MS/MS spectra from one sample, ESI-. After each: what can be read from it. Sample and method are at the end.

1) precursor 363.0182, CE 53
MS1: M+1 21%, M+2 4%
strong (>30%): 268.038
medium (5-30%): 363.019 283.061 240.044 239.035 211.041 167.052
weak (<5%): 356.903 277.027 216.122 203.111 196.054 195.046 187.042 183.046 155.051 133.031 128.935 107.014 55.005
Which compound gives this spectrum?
Likely formula C16H12O8S ([M-H]-, ion C16H11O8S-). RT = 1.6 min.
Peak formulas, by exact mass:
  211.041 C13H7O3- loss of C3H4O5S
  240.044 C14H8O4-•
  268.038 C15H8O5-•
  283.061 C16H11O5- loss of SO3
  363.019 precursor

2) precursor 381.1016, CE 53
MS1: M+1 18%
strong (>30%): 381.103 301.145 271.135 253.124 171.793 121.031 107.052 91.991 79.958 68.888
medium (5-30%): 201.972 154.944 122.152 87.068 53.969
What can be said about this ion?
Likely formula C18H22O7S ([M-H]-, ion C18H21O7S-). Class: Dibenzylbutane lignans. RT = 3.5 min.
Structure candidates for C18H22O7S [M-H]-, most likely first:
  Enterodiol sulfate, O=S(=O)(O)Oc1cccc(CC(CO)C(CO)Cc2cccc(O)c2)c1 53%
  other 47%
Peak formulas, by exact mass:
  253.124 C17H17O2- loss of CH4O5S
  271.135 C17H19O3- loss of CH2O4S
  301.145 C18H21O4- loss of SO3
  381.103 precursor

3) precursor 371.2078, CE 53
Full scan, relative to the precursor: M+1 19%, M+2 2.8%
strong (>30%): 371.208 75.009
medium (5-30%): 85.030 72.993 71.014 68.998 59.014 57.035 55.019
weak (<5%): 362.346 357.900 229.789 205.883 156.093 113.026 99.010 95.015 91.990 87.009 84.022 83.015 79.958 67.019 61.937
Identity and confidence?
Best ion formula, uncertain: C19H31O7-. RT = 1.6 min.
Peak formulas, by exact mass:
  55.019 C3H3O-
  57.035 C3H5O-
  59.014 C2H3O2-
  67.019 C4H3O-
  68.998 C3HO2-
  71.014 C3H3O2-
  72.993 C2HO3-
  75.009 C2H3O3-
  85.030 C4H5O2-
  87.009 C3H3O3-
  95.015 C5H3O2-
  371.208 precursor

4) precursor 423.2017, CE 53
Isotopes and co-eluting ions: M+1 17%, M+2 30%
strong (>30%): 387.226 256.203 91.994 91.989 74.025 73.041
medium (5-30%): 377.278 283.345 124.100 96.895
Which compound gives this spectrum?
Likely formula C17H32N4O6 ([M+Cl]-, ion C17H32ClN4O6-). Another ion of the same compound would help confirm this. RT = 8.8 min.
Peak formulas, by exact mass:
  73.041 C2H5N2O-
  74.025 C2H4NO2-
  256.203 C13H26N3O2- loss of C4H6ClNO4
  387.226 C17H31N4O6- loss of HCl

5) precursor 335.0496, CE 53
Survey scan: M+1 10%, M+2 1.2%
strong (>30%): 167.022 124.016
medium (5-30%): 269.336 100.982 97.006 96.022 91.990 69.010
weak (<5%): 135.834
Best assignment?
Ion formula C10H7N8O6-; adduct and structure open. RT = 8.8 min.
Peak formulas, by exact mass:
  69.010 C2HN2O-
  167.022 C5H3N4O3- loss of C5H4N4O3

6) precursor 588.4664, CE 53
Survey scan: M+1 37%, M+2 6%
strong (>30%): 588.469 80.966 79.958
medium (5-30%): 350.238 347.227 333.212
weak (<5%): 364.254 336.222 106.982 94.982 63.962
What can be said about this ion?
Likely formula C33H67NO5S ([M-H]-, ion C33H66NO5S-). Class: Fatty Acyls. RT = 0.9 min.
Structure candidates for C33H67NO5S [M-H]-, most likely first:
  3-hydroxy-2-(pentadecanoylamino)octadecane-1-sulfonic acid, CCCCCCCCCCCCCCCC(O)C(CS(=O)(=O)O)NC(=O)CCCCCCCCCCCCCC 7%
  2-(hexadecanoylamino)-3-hydroxyheptadecane-1-sulfonic acid, CCCCCCCCCCCCCCCC(=O)NC(CS(=O)(=O)O)C(O)CCCCCCCCCCCCCC 4%
  other 89%
Peak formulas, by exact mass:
  80.966 HO3S-
  333.212 C17H33O4S-
  347.227 C18H35O4S-
  350.238 C17H36NO4S-
  588.469 precursor

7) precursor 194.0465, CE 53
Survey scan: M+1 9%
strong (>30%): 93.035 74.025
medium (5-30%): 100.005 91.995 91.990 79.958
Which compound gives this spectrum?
C9H9NO4, seen as [M-H]-; assigned to 4-Hydroxyhippuric acid, O=C(O)CNC(=O)c1ccc(O)cc1. Class: Carboxylic acids and derivatives. RT = 3.3 min.
Structure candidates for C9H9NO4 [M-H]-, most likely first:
  4-Hydroxyhippuric acid, O=C(O)CNC(=O)c1ccc(O)cc1 93%
  other 7%
Peak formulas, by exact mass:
  74.025 C2H4NO2- glycinate
  93.035 C6H5O- from *c1ccc(O)cc1
  100.005 C3H2NO3- loss of C6H6O

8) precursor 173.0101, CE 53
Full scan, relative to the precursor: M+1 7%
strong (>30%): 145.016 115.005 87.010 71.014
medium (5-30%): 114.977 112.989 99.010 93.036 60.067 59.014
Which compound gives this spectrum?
Ion formula C6H5O6-; adduct and structure open. RT = 1.8 min.
Peak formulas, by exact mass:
  59.014 C2H3O2- loss of C4H2O4
  71.014 C3H3O2- loss of C3H2O4
  87.010 C3H3O3- loss of C3H2O3

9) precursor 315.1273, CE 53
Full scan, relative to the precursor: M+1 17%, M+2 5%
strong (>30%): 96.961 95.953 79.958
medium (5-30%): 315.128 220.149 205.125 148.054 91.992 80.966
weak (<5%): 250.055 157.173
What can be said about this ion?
Likely formula C15H24O5S ([M-H]-, ion C15H23O5S-). RT = 0.8 min.
Peak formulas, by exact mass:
  80.966 HO3S-
  96.961 HO4S-
  315.128 precursor

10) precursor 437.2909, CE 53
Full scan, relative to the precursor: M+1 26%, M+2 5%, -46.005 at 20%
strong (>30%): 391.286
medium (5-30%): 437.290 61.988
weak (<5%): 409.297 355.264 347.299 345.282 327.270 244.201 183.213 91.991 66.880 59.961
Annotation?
Ion formula C25H41O6-; adduct and structure open. Class: Steroids and steroid derivatives. RT = 1.3 min.
Peak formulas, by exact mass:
  391.286 C24H39O4- loss of CH2O2
  437.290 precursor

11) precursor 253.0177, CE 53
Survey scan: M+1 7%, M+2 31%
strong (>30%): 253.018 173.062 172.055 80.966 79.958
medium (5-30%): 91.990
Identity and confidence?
Likely formula C11H10O5S ([M-H]-, ion C11H9O5S-). Class: Naphthalenes. RT = 2.3 min.
Structure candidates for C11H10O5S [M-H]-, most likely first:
  Cc1cc(OS(=O)(=O)O)c2ccccc2c1O (in silico) 15%
  1,4-dihydroxy-3-methylnaphthalene-2-sulfonic acid, Cc1c(S(=O)(=O)O)c(O)c2ccccc2c1O 6%
  menadione sulfonic acid, CC1(S(=O)(=O)O)CC(=O)c2ccccc2C1=O 4%
  (4-hydroxy-2-methylnaphthalen-1-yl) hydrogen sulfate, Cc1cc(O)c2ccccc2c1OS(=O)(=O)O (in silico) 3%
  other 72%
Peak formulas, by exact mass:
  80.966 HO3S- loss of C11H8O2
  253.018 precursor

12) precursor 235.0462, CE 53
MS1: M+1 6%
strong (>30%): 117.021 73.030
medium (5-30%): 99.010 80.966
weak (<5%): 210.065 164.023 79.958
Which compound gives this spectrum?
Ion formula C8H11O8-; adduct and structure open. RT = 1.9 min.
Peak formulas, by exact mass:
  73.030 C3H5O2- loss of C5H6O6
  99.010 C4H3O3- loss of C4H8O5

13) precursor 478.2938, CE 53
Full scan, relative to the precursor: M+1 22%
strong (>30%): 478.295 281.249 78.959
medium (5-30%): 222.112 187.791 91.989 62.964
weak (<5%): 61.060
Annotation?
Likely formula C23H46NO7P ([M-H]-, ion C23H45NO7P-). Class: Glycerophospholipids. RT = 7.7 min.
Peak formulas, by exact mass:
  78.959 O3P-
  281.249 C18H33O2- loss of C5H12NO5P
  478.295 precursor

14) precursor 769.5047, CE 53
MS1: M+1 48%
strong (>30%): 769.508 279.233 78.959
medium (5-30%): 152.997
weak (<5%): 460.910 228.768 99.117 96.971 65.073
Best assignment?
PG 18:2_18:2, C42H75O10P, [M-H]-; phosphatidylglycerol (or its isomer BMP) by its class-specific fragments. Double-bond positions are not determined. RT = 2.6 min.
Peak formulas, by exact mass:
  78.959 O3P-
  152.997 C3H6O5P-
  279.233 C18H31O2-
  769.508 precursor

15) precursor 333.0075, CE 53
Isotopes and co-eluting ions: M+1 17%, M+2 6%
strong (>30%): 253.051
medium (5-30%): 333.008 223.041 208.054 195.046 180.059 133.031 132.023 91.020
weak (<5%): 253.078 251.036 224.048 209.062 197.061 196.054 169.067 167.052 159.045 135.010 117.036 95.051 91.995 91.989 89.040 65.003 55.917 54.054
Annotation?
Likely formula C15H10O7S ([M-H]-, ion C15H9O7S-). Class: Isoflavonoids. RT = 1.7 min.
Structure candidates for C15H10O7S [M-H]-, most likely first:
  [3-(4-hydroxyphenyl)-4-oxochromen-7-yl] hydrogen sulfate, O=c1c(-c2ccc(O)cc2)coc2cc(OS(=O)(=O)O)ccc12 6%
  Daidzein 4'-sulfate, O=c1c(-c2ccc(OS(=O)(=O)O)cc2)coc2cc(O)ccc12 6%
  other 88%
Peak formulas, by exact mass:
  133.031 C8H5O2- loss of C7H4O5S
  195.046 C13H7O2- loss of C2H2O5S
  208.054 C14H8O2-•
  253.051 C15H9O4- loss of SO3
  333.008 precursor

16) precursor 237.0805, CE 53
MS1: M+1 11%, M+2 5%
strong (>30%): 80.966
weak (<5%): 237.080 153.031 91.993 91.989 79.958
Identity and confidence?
Likely formula C9H18O5S ([M-H]-, ion C9H17O5S-). RT = 2.5 min.
Structure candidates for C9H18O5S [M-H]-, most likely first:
  CCCCCCOC(=O)CCS(=O)(=O)O (in silico) 12%
  other 88%
Peak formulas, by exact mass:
  80.966 HO3S- loss of C9H16O2
  237.080 precursor

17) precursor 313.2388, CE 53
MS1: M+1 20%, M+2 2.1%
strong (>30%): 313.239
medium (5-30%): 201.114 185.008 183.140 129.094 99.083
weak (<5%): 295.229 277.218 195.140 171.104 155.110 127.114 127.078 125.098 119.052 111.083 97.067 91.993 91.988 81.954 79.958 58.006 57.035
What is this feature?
Ion formula C18H33O4-; adduct and structure open. Class: Fatty Acyls. RT = 1.0 min.
Peak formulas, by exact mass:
  97.067 C6H9O-
  99.083 C6H11O-
  125.098 C8H13O- loss of C10H20O3
  183.140 C11H19O2- loss of C7H14O2
  195.140 C12H19O2- loss of C6H14O2
  201.114 C10H17O4- loss of C8H16
  277.218 C18H29O2- loss of 2 H2O
  295.229 C18H31O3- loss of H2O
  313.239 precursor

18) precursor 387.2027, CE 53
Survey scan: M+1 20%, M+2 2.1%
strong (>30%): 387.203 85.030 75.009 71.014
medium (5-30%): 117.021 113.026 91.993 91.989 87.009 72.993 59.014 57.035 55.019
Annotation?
Likely formula C19H32O8 ([M-H]-, ion C19H31O8-). RT = 2.3 min.
Peak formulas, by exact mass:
  55.019 C3H3O-
  57.035 C3H5O-
  59.014 C2H3O2-
  71.014 C3H3O2-
  72.993 C2HO3-
  75.009 C2H3O3-
  85.030 C4H5O2-
  87.009 C3H3O3-
  387.203 precursor

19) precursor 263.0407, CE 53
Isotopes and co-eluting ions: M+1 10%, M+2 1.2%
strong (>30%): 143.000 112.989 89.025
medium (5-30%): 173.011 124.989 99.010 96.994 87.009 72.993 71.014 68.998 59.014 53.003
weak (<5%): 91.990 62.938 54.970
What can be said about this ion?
Ion formula C9H11O9-; adduct and structure open. RT = 2.1 min.
Structure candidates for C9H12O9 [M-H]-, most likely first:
  CC(O)C(=O)OC(O)(CO)C1OC(=O)C(O)=C1O 7%
  CC(O)C(=O)OC1(CO)OC(=O)C(CO)OC1=O 7%
  other 86%
Peak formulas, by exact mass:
  53.003 C3HO-
  59.014 C2H3O2-
  68.998 C3HO2- loss of C6H10O7
  71.014 C3H3O2- loss of C6H8O7
  72.993 C2HO3- loss of C7H10O6
  87.009 C3H3O3- loss of C6H8O6
  89.025 C3H5O3- loss of C6H6O6
  96.994 C4HO3- loss of C5H10O6
  99.010 C4H3O3- loss of C5H8O6

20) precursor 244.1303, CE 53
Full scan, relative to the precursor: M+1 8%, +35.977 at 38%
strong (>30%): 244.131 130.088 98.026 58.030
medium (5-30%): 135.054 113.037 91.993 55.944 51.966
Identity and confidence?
Ion formula C10H18N3O4-; adduct and structure open. Class: Carboxylic acids and derivatives. RT = 9.7 min.
Peak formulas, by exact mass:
  58.030 C2H4NO- loss of C8H14N2O3
  98.026 C4H4NO2- loss of C6H14N2O2
  130.088 C6H12NO2- loss of C4H6N2O2
  244.131 precursor

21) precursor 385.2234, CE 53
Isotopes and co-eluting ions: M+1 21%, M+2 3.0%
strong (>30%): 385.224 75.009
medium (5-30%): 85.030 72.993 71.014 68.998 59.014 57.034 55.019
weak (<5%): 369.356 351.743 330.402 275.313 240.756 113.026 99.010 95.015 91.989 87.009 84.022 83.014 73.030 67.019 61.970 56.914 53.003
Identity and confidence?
Best ion formula, uncertain: C20H33O7-. RT = 1.6 min.
Peak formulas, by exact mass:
  55.019 C3H3O-
  57.034 C3H5O-
  59.014 C2H3O2-
  67.019 C4H3O-
  68.998 C3HO2-
  71.014 C3H3O2-
  72.993 C2HO3-
  75.009 C2H3O3-
  83.014 C4H3O2-
  85.030 C4H5O2-
  87.009 C3H3O3-
  95.015 C5H3O2-
  99.010 C4H3O3-
  385.224 precursor

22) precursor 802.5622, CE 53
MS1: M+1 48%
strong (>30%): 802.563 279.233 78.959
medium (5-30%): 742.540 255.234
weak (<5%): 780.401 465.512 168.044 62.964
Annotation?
Level 3: PC 16:0_18:2 | C42H80NO8P | [M+HCOO]-. RT = 8.3 min.
Peak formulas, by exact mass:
  78.959 O3P-
  255.234 C16H31O2-
  279.233 C18H31O2-
  742.540 C41H77NO8P- loss of C2H4O2
  802.563 precursor

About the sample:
Species: Mus musculus
Mass spectrometer: Thermo Q Exactive Orbitrap
This injection: time: 4 h after injection; material: duodenum intestinal content; treatment: vehicle (saline); treatment group: Vehicle; chromatography: HILIC; Merck SeQuant ZIC-HILIC (150 x 2.1 mm, 5 µm); sample source: Intestinal content
Data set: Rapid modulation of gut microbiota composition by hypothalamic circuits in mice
